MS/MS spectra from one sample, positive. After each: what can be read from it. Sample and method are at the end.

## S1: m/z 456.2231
(81.0701,18) <C6H9+>|(99.0442,23) <C5H7O2+>|(117.0548,100) <C5H9O3+>|(129.0912,77) <C7H13O2+>|(141.0912,97) <C8H13O2+>|(145.0858,17) <C7H13O3+>|(148.0044,26)|(227.1078,17) <C15H15O2+>|(269.1168,20)|(283.1332,17)|(287.1282,22)|(301.1437,21)|(329.1383,34) <C19H21O5+ (loss of C3H13NO4)>|(343.1544,29) <C20H23O5+ (loss of C2H11NO4)>|(347.1491,21) <C19H23O6+ (loss of C3H11NO3)>|(361.1652,30) <C20H25O6+ (loss of C2H9NO3)>|(375.1449,20) <C20H23O7+ (loss of C2H11NO2)>|(379.1804,18)|(389.1600,42) <C21H25O7+ (loss of CH9NO2)>|(407.1718,40) <C21H27O8+ (loss of CH7NO)>|(421.1854,26) <C22H29O8+ (loss of H2O + NH3)>|(447.3472,20)
Assignment: Likely formula C22H30O9 ([M+NH4]+, ion C22H34NO9+). (p = 0.94). RT = 466 s.
Candidates for C22H30O9 [M+NH4]+, with the chance of each: COC1C(=O)OC2OC34C(=O)OC5CC(C(C)(C)C)C21C53CC1OC(O)C(C)C14OC (0.11); not listed (0.89)

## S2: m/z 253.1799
(85.1014,9) <C6H13+ (loss of C9H12O3)>|(95.0856,7) <C7H11+ (loss of C8H14O3)>|(99.0805,11)|(101.0599,13)|(105.0700,7) <C8H9+ (loss of C7H16O3)>|(109.1013,7) <C8H13+ (loss of C7H12O3)>|(113.0962,11) <C7H13O+ (loss of C8H12O2)>|(119.0857,10) <C9H11+ (loss of C6H14O3)>|(123.0805,8) <C8H11O+ (loss of C7H14O2)>|(125.0599,10)|(129.0547,12)|(133.1013,6) <C10H13+ (loss of C5H12O3)>|(137.0962,7) <C9H13O+ (loss of C6H12O2)>|(151.0755,6) <C9H11O2+ (loss of C6H14O)>|(161.1327,6) <C12H17+ (loss of C3H8O3)>|(175.1483,7) <C13H19+ (loss of C2H6O3)>|(177.1276,19) <C12H17O+ (loss of C3H8O2)>|(179.1432,36) <C12H19O+ (loss of C3H6O2)>|(193.1589,27) <C13H21O+ (loss of C2H4O2)>|(203.1434,8) <C14H19O+ (loss of CH6O2)>|(221.1540,100) <C14H21O2+ (loss of CH4O)>|(253.1791,13) <C15H25O3+ precursor>
Assignment: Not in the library, but it fragments like Methyl jasmonate (CCC=CCC1C(=O)CCC1CC(=O)OC) offset by +28.0313 = +C2H4. That gives C15H24O3 ([M+H]+). The link is tentative. RT = 429 s

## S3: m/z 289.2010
(79.0544,12) <C6H7+>|(81.0701,14) <C6H9+>|(85.1013,47) <C6H13+>|(95.0856,29) <C7H11+ (loss of C8H18O5)>|(97.0649,10) <C6H9O+ (loss of C9H20O4)>|(99.0805,18) <C6H11O+ (loss of C9H18O4)>|(111.0441,39) <C6H7O2+ (loss of C9H22O3)>|(113.0961,64) <C7H13O+ (loss of C8H16O4)>|(115.0754,13) <C6H11O2+ (loss of C9H18O3)>|(119.0856,13) <C9H11+ (loss of C6H18O5)>|(123.0805,12) <C8H11O+ (loss of C7H18O4)>|(127.0754,17) <C7H11O2+ (loss of C8H18O3)>|(129.0546,23) <C6H9O3+ (loss of C9H20O2)>|(137.0598,10) <C8H9O2+ (loss of C7H20O3)>|(137.0961,11) <C9H13O+ (loss of C6H16O4)>|(155.1067,38) <C9H15O2+ (loss of C6H14O3)>|(175.1483,17) <C13H19+ (loss of C2H10O5)>|(177.1275,23) <C12H17O+ (loss of C3H12O4)>|(193.1588,57) <C13H21O+ (loss of C2H8O4)>|(221.1538,100) <C14H21O2+ (loss of CH8O3)>|(239.1643,18) <C14H23O3+ (loss of CH6O2)>|(253.1798,10) <C15H25O3+ (loss of 2 H2O)>
Assignment: Likely formula C15H28O5 ([M+H]+, ion C15H29O5+). (p = 1.00). RT = 435 s

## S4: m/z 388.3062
(85.0286,21) <C4H5O2+>|(99.0442,100) <C5H7O2+>|(329.2324,5) <C18H33O5+ (loss of C3H9N)>|(388.3067,55) <C21H42NO5+ precursor>
Assignment: Ion formula C21H42NO5+; adduct and structure open. (p = 0.99). RT = 450 s

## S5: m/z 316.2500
(99.0442,100) <C5H7O2+>|(113.0599,46) <C6H9O2+>|(257.1749,7) <C14H25O4+ (loss of C3H9N)>|(316.2477,33) <C17H34NO4+ precursor>
Assignment: Ion formula C17H34NO4+; adduct and structure open. (p = 1.00). RT = 468 s

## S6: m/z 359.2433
(81.0701,28) <C6H9+>|(93.0700,17) <C7H9+>|(95.0492,29) <C6H7O+>|(97.0649,15) <C6H9O+>|(99.0805,27) <C6H11O+>|(107.0856,16) <C8H11+>|(109.0649,40) <C7H9O+>|(121.0649,16) <C8H9O+>|(121.1013,28) <C9H13+>|(123.0805,47) <C8H11O+>|(127.0755,34) <C7H11O2+>|(131.0856,15) <C10H11+>|(139.1119,22) <C9H15O+>|(149.0963,18) <C10H13O+>|(159.1171,15) <C12H15+>|(177.1276,18) <C12H17O+ (loss of C7H18O5)>|(219.1384,16)|(221.1535,14)|(251.1644,36)|(273.1849,34) <C18H25O2+ (loss of CH10O4)>|(291.1954,100) <C18H27O3+ (loss of CH8O3)>|(305.2110,35) <C19H29O3+ (loss of 3 H2O)>
Assignment: Likely formula C19H34O6 ([M+H]+, ion C19H35O6+). Likely class: Fatty Acyls. (p = 0.97). RT = 458 s

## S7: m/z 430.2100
(99.0442,86) <C5H7O2+>|(121.1012,50) <C9H13+>|(215.1074,42) <C14H15O2+>|(229.1225,42) <C15H17O2+>|(233.1172,42) <C14H17O3+ (loss of C6H15NO6)>|(243.1023,52)|(257.1175,54)|(261.1122,46)|(275.1283,61)|(285.1123,58) <C17H17O4+ (loss of C3H15NO5)>|(289.1073,43)|(303.1227,100) <C17H19O5+ (loss of C3H13NO4)>|(317.1387,64) <C18H21O5+ (loss of C2H11NO4)>|(321.1337,63) <C17H21O6+ (loss of C3H11NO3)>|(331.1177,48) <C18H19O6+ (loss of C2H13NO3)>|(335.1491,88) <C18H23O6+ (loss of C2H9NO3)>|(349.1285,52) <C18H21O7+ (loss of C2H11NO2)>|(353.1604,56) <C18H25O7+ (loss of C2H7NO2)>|(363.1440,90) <C19H23O7+ (loss of CH9NO2)>|(381.1544,98) <C19H25O8+ (loss of CH7NO)>|(395.1689,76)|(413.1821,42) <C20H29O9+ (loss of NH3)>
Assignment: Ion formula C20H32NO9+; adduct and structure open. (p = 1.00). RT = 441 s

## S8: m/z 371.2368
(79.0545,2) <C6H7+>|(81.0701,1) <C6H9+>|(88.0217,8) <C3H6NS+>|(105.0482,21) <C3H9N2S+>|(107.0856,10) <C8H11+>|(109.1013,1) <C8H13+>|(111.0805,2) <C7H11O+>|(125.0962,3) <C8H13O+>|(141.0547,18) <C7H9O3+>|(143.0706,2) <C7H11O3+>|(153.0912,3) <C9H13O2+>|(153.1387,3) <C9H17N2+>|(158.0961,1) <C11H12N+>|(184.0791,1) <C9H14NOS+ (loss of C10H21NO2)>|(187.1265,4) <C9H19N2S+ (loss of C10H16O3)>|(212.0740,2) <C10H14NO2S+ (loss of C9H21NO)>|(214.1593,8)|(230.0848,13) <C10H16NO3S+ (loss of C9H19N)>|(289.1582,5) <C13H25N2O3S+ (loss of C6H10)>|(322.1801,2)|(354.2067,6)|(371.2369,100) <C19H35N2O3S+ precursor>
Assignment: Likely formula C19H34N2O3S ([M+H]+, ion C19H35N2O3S+). (p = 0.84). RT = 440 s

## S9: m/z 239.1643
(79.0544,15) <C6H7+ (loss of C8H16O3)>|(93.0700,8) <C7H9+ (loss of C7H14O3)>|(95.0856,24) <C7H11+ (loss of C7H12O3)>|(97.0649,32) <C6H9O+ (loss of C8H14O2)>|(99.0805,17) <C6H11O+ (loss of C8H12O2)>|(105.0700,9) <C8H9+ (loss of C6H14O3)>|(109.1013,14) <C8H13+ (loss of C6H10O3)>|(113.0598,21) <C6H9O2+ (loss of C8H14O)>|(119.0856,20) <C9H11+ (loss of C5H12O3)>|(123.0805,10) <C8H11O+ (loss of C6H12O2)>|(125.0598,17) <C7H9O2+ (loss of C7H14O)>|(127.1118,14) <C8H15O+ (loss of C6H8O2)>|(133.1012,9) <C10H13+ (loss of C4H10O3)>|(137.0962,23) <C9H13O+ (loss of C5H10O2)>|(155.1067,27) <C9H15O2+ (loss of C5H8O)>|(161.1326,11) <C12H17+ (loss of C2H6O3)>|(175.1483,15) <C13H19+ (loss of CH2O2 + H2O)>|(177.1275,15) <C12H17O+ (loss of C2H6O2)>|(179.1431,7) <C12H19O+ (loss of C2H4O2)>|(193.1588,100) <C13H21O+ (loss of CH2O2)>|(221.1539,78) <C14H21O2+ (loss of H2O)>|(239.1643,50) <C14H23O3+ precursor>
Assignment: Ion formula C14H23O3+; adduct and structure open. (p = 1.00). RT = 428 s

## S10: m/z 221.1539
(79.0545,6) <C6H7+ (loss of C8H14O2)>|(81.0701,5) <C6H9+ (loss of C8H12O2)>|(91.0543,4) <C7H7+ (loss of C7H14O2)>|(93.0699,5) <C7H9+ (loss of C7H12O2)>|(95.0856,8) <C7H11+ (loss of C7H10O2)>|(105.0700,8) <C8H9+ (loss of C6H12O2)>|(107.0856,4) <C8H11+ (loss of C6H10O2)>|(109.1013,6) <C8H13+ (loss of C6H8O2)>|(119.0856,10) <C9H11+ (loss of C5H10O2)>|(123.0805,11) <C8H11O+ (loss of C6H10O)>|(125.0598,5) <C7H9O2+ (loss of C7H12)>|(133.1012,6) <C10H13+ (loss of C4H8O2)>|(137.0962,9) <C9H13O+ (loss of C5H8O)>|(151.0756,4) <C9H11O2+ (loss of C5H10)>|(161.1326,9) <C12H17+ (loss of C2H4O2)>|(175.1483,7) <C13H19+ (loss of CH2O2)>|(177.1275,8) <C12H17O+ (loss of C2H4O)>|(193.1588,100) <C13H21O+ (loss of CO)>|(203.1433,6) <C14H19O+ (loss of H2O)>|(207.0654,4)|(221.1539,45) <C14H21O2+ precursor>
Assignment: Ion formula C14H21O2+; adduct and structure open. (p = 1.00). RT = 428 s

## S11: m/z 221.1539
(79.0545,16) <C6H7+ (loss of C8H14O2)>|(81.0701,12) <C6H9+ (loss of C8H12O2)>|(91.0543,12) <C7H7+ (loss of C7H14O2)>|(93.0700,12) <C7H9+ (loss of C7H12O2)>|(95.0857,15) <C7H11+ (loss of C7H10O2)>|(99.0806,21) <C6H11O+ (loss of C8H10O)>|(105.0700,17) <C8H9+ (loss of C6H12O2)>|(119.0857,24) <C9H11+ (loss of C5H10O2)>|(123.0807,16) <C8H11O+ (loss of C6H10O)>|(133.1013,20) <C10H13+ (loss of C4H8O2)>|(137.0963,15) <C9H13O+ (loss of C5H8O)>|(147.0807,16) <C10H11O+ (loss of C4H10O)>|(147.1170,13) <C11H15+ (loss of C3H6O2)>|(161.0963,26) <C11H13O+ (loss of C3H8O)>|(161.1326,17) <C12H17+ (loss of C2H4O2)>|(175.1485,15) <C13H19+ (loss of CH2O2)>|(177.1277,100) <C12H17O+ (loss of C2H4O)>|(189.0910,10)|(193.1589,66) <C13H21O+ (loss of CO)>|(203.1067,10)|(203.1435,12) <C14H19O+ (loss of H2O)>|(221.1537,73) <C14H21O2+ precursor>
Assignment: Ion formula C14H21O2+; adduct and structure open. (p = 1.00). RT = 457 s

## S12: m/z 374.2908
(85.0287,15) <C4H5O2+>|(99.0442,100) <C5H7O2+>|(138.0552,5) <C7H8NO2+>|(315.2173,4) <C17H31O5+ (loss of C3H9N)>|(325.1293,4)|(374.2919,45) <C20H40NO5+ precursor>
Assignment: Ion formula C20H40NO5+; adduct and structure open. (p = 0.99). RT = 427 s

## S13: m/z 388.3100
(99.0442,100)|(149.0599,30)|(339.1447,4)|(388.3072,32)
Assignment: No confident match or formula. RT = 467 s

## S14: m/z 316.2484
(85.0286,100) <C4H5O2+>|(99.0442,63) <C5H7O2+>|(249.1123,4)|(257.1750,21) <C14H25O4+ (loss of C3H9N)>|(267.1231,5)|(316.2485,61) <C17H34NO4+ precursor>
Assignment: acylcarnitine; CAR 10:0; C17H33NO4; [M+H]+. RT = 462 s

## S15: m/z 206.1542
(102.0914,5) <C5H12NO+ (loss of C8H8)>|(105.0700,100) <C8H9+ (loss of C5H11NO)>|(122.0965,75) <C8H12N+ (loss of C5H8O)>|(132.0808,12) <C9H10N+ (loss of C4H10O)>|(146.0601,6)|(206.1542,33) <C13H20NO+ precursor>
Assignment: Likely formula C13H19NO ([M+H]+, ion C13H20NO+). (p = 0.99). RT = 463 s.
Candidates for C13H19NO [M+H]+, with the chance of each: N-(2-phenylethyl)pentanamide, CCCCC(=O)NCCc1ccccc1 (0.19); 3-methyl-n-(2-phenylethyl)butanamide, CC(C)CC(=O)NCCc1ccccc1 (0.19); 2-Methylbutyric acid 2-phenylethylamide, CCC(C)C(=O)NCCc1ccccc1 (0.03); not listed (0.59)

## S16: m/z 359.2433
(79.0544,11) <C6H7+>|(81.0701,22) <C6H9+>|(93.0699,14) <C7H9+>|(95.0492,17) <C6H7O+>|(95.0856,14) <C7H11+>|(107.0856,14) <C8H11+>|(109.0649,41) <C7H9O+>|(119.0858,15) <C9H11+>|(121.1013,14) <C9H13+>|(123.0805,35) <C8H11O+>|(125.0962,12) <C8H13O+>|(131.0856,13) <C10H11+>|(135.0806,12) <C9H11O+>|(145.1008,13) <C11H13+>|(147.0806,11) <C10H11O+>|(149.0963,16) <C10H13O+>|(159.1170,12) <C12H15+>|(163.1120,12) <C11H15O+ (loss of C8H20O5)>|(268.1262,12)|(273.1847,34) <C18H25O2+ (loss of CH10O4)>|(291.1953,100) <C18H27O3+ (loss of CH8O3)>|(305.2108,31) <C19H29O3+ (loss of 3 H2O)>
Assignment: Likely formula C19H34O6 ([M+H]+, ion C19H35O6+). Likely class: Fatty Acyls. (p = 0.94). RT = 464 s

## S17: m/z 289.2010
(79.0545,9) <C6H7+>|(81.0701,22) <C6H9+>|(85.1013,9) <C6H13+>|(95.0856,17) <C7H11+ (loss of C8H18O5)>|(97.0648,9) <C6H9O+ (loss of C9H20O4)>|(99.0806,20) <C6H11O+ (loss of C9H18O4)>|(111.0442,16) <C6H7O2+ (loss of C9H22O3)>|(113.0962,14) <C7H13O+ (loss of C8H16O4)>|(119.0857,15) <C9H11+ (loss of C6H18O5)>|(123.0806,12) <C8H11O+ (loss of C7H18O4)>|(129.0549,14) <C6H9O3+ (loss of C9H20O2)>|(137.0600,11) <C8H9O2+ (loss of C7H20O3)>|(137.0963,9) <C9H13O+ (loss of C6H16O4)>|(141.0911,15) <C8H13O2+ (loss of C7H16O3)>|(143.0704,19) <C7H11O3+ (loss of C8H18O2)>|(175.1484,14) <C13H19+ (loss of C2H10O5)>|(177.1276,25) <C12H17O+ (loss of C3H12O4)>|(193.1590,48) <C13H21O+ (loss of C2H8O4)>|(221.1540,100) <C14H21O2+ (loss of CH8O3)>|(229.1223,9)|(239.1644,19) <C14H23O3+ (loss of CH6O2)>|(253.1800,13) <C15H25O3+ (loss of 2 H2O)>
Assignment: Likely formula C15H28O5 ([M+H]+, ion C15H29O5+). (p = 0.99). RT = 460 s

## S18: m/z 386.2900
(81.0701,5) <C6H9+>|(85.0286,100) <C4H5O2+>|(95.0856,5) <C7H11+>|(109.1013,5) <C8H13+>|(123.1170,5) <C9H15+>|(133.1013,4) <C10H13+>|(144.1021,4) <C7H14NO2+>|(189.1640,11) <C14H21+ (loss of C7H19NO5)>|(207.1745,4) <C14H23O+ (loss of C7H17NO4)>|(386.2909,83) <C21H40NO5+ precursor>
Assignment: Fragments are those of a acylcarnitine. Mass fits CAR 14:1;O, C21H39NO5, as [M+H]+. RT = 448 s

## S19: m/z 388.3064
(85.0286,87) <C4H5O2+>|(99.0442,100) <C5H7O2+>|(113.0597,8) <C6H9O2+>|(233.1174,4)|(261.1134,6)|(279.1237,5)|(293.1395,5)|(311.2212,9) <C18H31O4+ (loss of C3H11NO)>|(321.1348,6)|(339.1447,8)|(388.3084,77) <C21H42NO5+ precursor>
Assignment: [M+H]+ of CAR 14:0;O, C21H41NO5 (rule-based lipid annotation). The places of the oxygens and of any double bond are not determined. RT = 456 s

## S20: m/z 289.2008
(79.0544,13) <C6H7+>|(81.0700,13) <C6H9+>|(85.1013,11) <C6H13+>|(95.0855,18) <C7H11+ (loss of C8H18O5)>|(97.0648,13) <C6H9O+ (loss of C9H20O4)>|(99.0804,16) <C6H11O+ (loss of C9H18O4)>|(101.0597,10) <C5H9O2+ (loss of C10H20O3)>|(111.0441,10) <C6H7O2+ (loss of C9H22O3)>|(113.0597,10) <C6H9O2+ (loss of C9H20O3)>|(113.0961,15) <C7H13O+ (loss of C8H16O4)>|(119.0856,12) <C9H11+ (loss of C6H18O5)>|(125.0597,11) <C7H9O2+ (loss of C8H20O3)>|(129.0546,18) <C6H9O3+ (loss of C9H20O2)>|(137.0598,14) <C8H9O2+ (loss of C7H20O3)>|(137.0961,12) <C9H13O+ (loss of C6H16O4)>|(155.1067,17) <C9H15O2+ (loss of C6H14O3)>|(161.1325,10) <C12H17+ (loss of C3H12O5)>|(175.1482,17) <C13H19+ (loss of C2H10O5)>|(179.1431,13) <C12H19O+ (loss of C3H10O4)>|(193.1587,88) <C13H21O+ (loss of C2H8O4)>|(221.1538,100) <C14H21O2+ (loss of CH8O3)>|(239.1643,32) <C14H23O3+ (loss of CH6O2)>
Assignment: Likely formula C15H28O5 ([M+H]+, ion C15H29O5+). (p = 1.00). RT = 429 s

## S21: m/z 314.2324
(85.0286,89) <C4H5O2+>|(99.0442,100) <C5H7O2+>|(135.1169,5) <C10H15+ (loss of C7H17NO4)>|(153.1275,5) <C10H17O+ (loss of C7H15NO3)>|(162.1127,8) <C7H16NO3+ (loss of C10H16O)>|(255.1592,21) <C14H23O4+ (loss of C3H9N)>|(314.2323,67) <C17H32NO4+ precursor>
Assignment: Lipid: CAR 10:1 (C17H31NO4, [M+H]+). RT = 438 s

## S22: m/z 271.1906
(79.0545,10) <C6H7+ (loss of C9H20O4)>|(81.0701,15) <C6H9+ (loss of C9H18O4)>|(85.1014,77) <C6H13+ (loss of C9H14O4)>|(93.0700,16) <C7H9+ (loss of C8H18O4)>|(95.0857,21) <C7H11+ (loss of C8H16O4)>|(97.0649,11) <C6H9O+ (loss of C9H18O3)>|(105.0700,10) <C8H9+ (loss of C7H18O4)>|(107.0856,15) <C8H11+ (loss of C7H16O4)>|(111.0442,44) <C6H7O2+ (loss of C9H20O2)>|(113.0962,100) <C7H13O+ (loss of C8H14O3)>|(115.0755,12) <C6H11O2+ (loss of C9H16O2)>|(119.0857,11) <C9H11+ (loss of C6H16O4)>|(127.0755,26) <C7H11O2+ (loss of C8H16O2)>|(129.0548,19) <C6H9O3+ (loss of C9H18O)>|(133.1013,13) <C10H13+ (loss of C5H14O4)>|(151.0755,15)|(155.1068,44) <C9H15O2+ (loss of C6H12O2)>|(161.0965,10)|(179.0708,16)|(193.1589,19) <C13H21O+ (loss of C2H6O3)>|(209.1537,26) <C13H21O2+ (loss of C2H6O2)>|(221.1539,43) <C14H21O2+ (loss of CH6O2)>
Assignment: Likely formula C15H26O4 ([M+H]+, ion C15H27O4+). (p = 0.96). RT = 437 s

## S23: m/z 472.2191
(243.1022,39) <C15H15O3+>|(257.1180,50) <C16H17O3+>|(285.1124,58)|(289.1074,38)|(299.1275,53)|(303.1230,46)|(313.1064,41)|(317.1388,57)|(327.1228,50) <C19H19O5+ (loss of C3H15NO5)>|(331.1176,42)|(331.1553,38) <C19H23O5+ (loss of C3H11NO5)>|(345.1334,92) <C19H21O6+ (loss of C3H13NO4)>|(359.1491,48) <C20H23O6+ (loss of C2H11NO4)>|(363.1435,55) <C19H23O7+ (loss of C3H11NO3)>|(373.1285,49) <C20H21O7+ (loss of C2H13NO3)>|(377.1594,80) <C20H25O7+ (loss of C2H9NO3)>|(391.1360,59)|(395.1727,44)|(405.1511,81)|(423.1653,100) <C21H27O9+ (loss of CH7NO)>|(437.1759,46)|(447.3469,38)
Assignment: Likely formula C22H30O10 ([M+NH4]+, ion C22H34NO10+). (p = 0.91). RT = 459 s

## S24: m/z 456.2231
(99.0442,13) <C5H7O2+>|(113.0599,37) <C6H9O2+>|(117.0548,100) <C5H9O3+>|(129.0912,96) <C7H13O2+>|(141.0912,33) <C8H13O2+>|(155.1069,98) <C9H15O2+>|(283.1325,14)|(301.1072,13)|(301.1436,17)|(311.1275,14) <C19H19O4+ (loss of C3H15NO5)>|(315.1594,15) <C19H23O4+ (loss of C3H11NO5)>|(329.1387,25) <C19H21O5+ (loss of C3H13NO4)>|(343.1545,20) <C20H23O5+ (loss of C2H11NO4)>|(347.1494,15) <C19H23O6+ (loss of C3H11NO3)>|(361.1276,14) <C19H21O7+ (loss of C3H13NO2)>|(361.1654,25) <C20H25O6+ (loss of C2H9NO3)>|(371.1494,13) <C21H23O6+ (loss of CH11NO3)>|(375.1434,13) <C20H23O7+ (loss of C2H11NO2)>|(389.1617,27)|(407.1318,13)|(407.1765,22)|(421.1917,21)
Assignment: Likely formula C22H30O9 ([M+NH4]+, ion C22H34NO9+). (p = 0.93). RT = 442 s

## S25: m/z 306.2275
(81.0701,8) <C6H9+>|(85.1014,25) <C6H13+>|(95.0856,14) <C7H11+>|(97.0649,21) <C6H9O+>|(99.0805,9) <C6H11O+>|(111.0442,19) <C6H7O2+ (loss of C9H25NO3)>|(113.0962,49) <C7H13O+ (loss of C8H19NO4)>|(115.0755,7) <C6H11O2+ (loss of C9H21NO3)>|(123.0807,8) <C8H11O+ (loss of C7H21NO4)>|(127.0754,10) <C7H11O2+ (loss of C8H21NO3)>|(129.0547,13) <C6H9O3+ (loss of C9H23NO2)>|(144.0660,12)|(155.1068,24) <C9H15O2+ (loss of C6H17NO3)>|(175.1485,9) <C13H19+ (loss of C2H13NO5)>|(177.1274,10) <C12H17O+ (loss of C3H15NO4)>|(193.1590,34) <C13H21O+ (loss of C2H11NO4)>|(219.1747,18)|(221.1540,100) <C14H21O2+ (loss of CH11NO3)>|(239.1644,32) <C14H23O3+ (loss of CH9NO2)>|(253.1799,28) <C15H25O3+ (loss of 2 H2O + NH3)>|(271.1906,9) <C15H27O4+ (loss of H2O + NH3)>|(274.1097,6)
Assignment: Likely formula C15H28O5 ([M+NH4]+, ion C15H32NO5+). (p = 0.93). RT = 437 s

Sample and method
Source given for the study: environmental samples
MS platform: Q Exactive
Extract: solid-phase extraction (PPL)
Material: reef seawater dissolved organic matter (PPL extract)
Setting: coral reef, Moorea
Dataset: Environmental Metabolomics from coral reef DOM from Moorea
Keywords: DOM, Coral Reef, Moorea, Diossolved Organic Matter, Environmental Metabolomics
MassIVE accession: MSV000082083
